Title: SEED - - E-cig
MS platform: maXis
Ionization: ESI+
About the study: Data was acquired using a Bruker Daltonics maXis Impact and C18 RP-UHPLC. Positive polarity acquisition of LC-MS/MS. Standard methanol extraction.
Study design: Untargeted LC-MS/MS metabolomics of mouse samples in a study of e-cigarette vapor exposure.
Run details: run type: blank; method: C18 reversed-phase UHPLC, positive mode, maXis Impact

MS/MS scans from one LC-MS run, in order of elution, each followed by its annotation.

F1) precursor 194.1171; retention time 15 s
dominant [over 60%]:
135.042 [C8H7O2+ (loss of C3H9N)]
major [25 to 60%]:
107.050 [C7H7O+ (loss of C4H9NO)]
minor [5 to 25%]:
136.048, 136.928, 154.940
Assignment: Ion formula C11H16NO2+; adduct and structure open. (p = 1.00).
Chance of each structure: (4-carboxyphenyl)methyl-trimethylazanium, C[N+](C)(C)Cc1ccc(C(=O)O)cc1 as [M]+, p=0.14; 2-phenyl-2-(trimethylazaniumyl)acetate, C[N+](C)(C)C(C(=O)[O-])c1ccccc1 as [M+H]+, p=0.03; C[N+](C)(C)CC(=O)c1ccc(O)cc1 as [M]+ (in silico), p=0.03; not listed, p=0.80

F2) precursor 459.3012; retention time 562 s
dominant [over 60%]:
235.052, 291.113 [C16H20O3P+], 347.177 [C20H28O3P+]
minor [5 to 25%]:
236.058, 292.118, 348.181, 403.244
trace [up to 5%]:
147.115, 159.015
Assignment: C28H44O3P+; most likely C28H43O3P as [M+H]+. No structure assigned. Class: Benzene and substituted derivatives. (p = 0.91).
Chance of each structure for C28H43O3P [M+H]+: bis(2,4-ditert-butylphenyl) hydrogen phosphite, CC(C)(C)c1ccc(OP(O)Oc2ccc(C(C)(C)C)cc2C(C)(C)C)c(C(C)(C)C)c1, p=0.49; bis(3,5-ditert-butylphenyl) hydrogen phosphite, CC(C)(C)c1cc(OP(O)Oc2cc(C(C)(C)C)cc(C(C)(C)C)c2)cc(C(C)(C)C)c1, p=0.03; bis(3,4-ditert-butylphenyl) hydrogen phosphite, CC(C)(C)c1ccc(OP(O)Oc2ccc(C(C)(C)C)c(C(C)(C)C)c2)cc1C(C)(C)C, p=0.03; not listed, p=0.45

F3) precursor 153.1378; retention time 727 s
dominant [over 60%]:
153.138 [C9H17N2+ precursor]
minor [5 to 25%]:
125.107 [C7H13N2+ (loss of C2H4)]
trace [up to 5%]:
96.083, 111.092 [C6H11N2+ (loss of C3H6)], 112.098
Assignment: Ion formula C9H17N2+; adduct and structure open. Class: Azepanes. (p = 1.00)
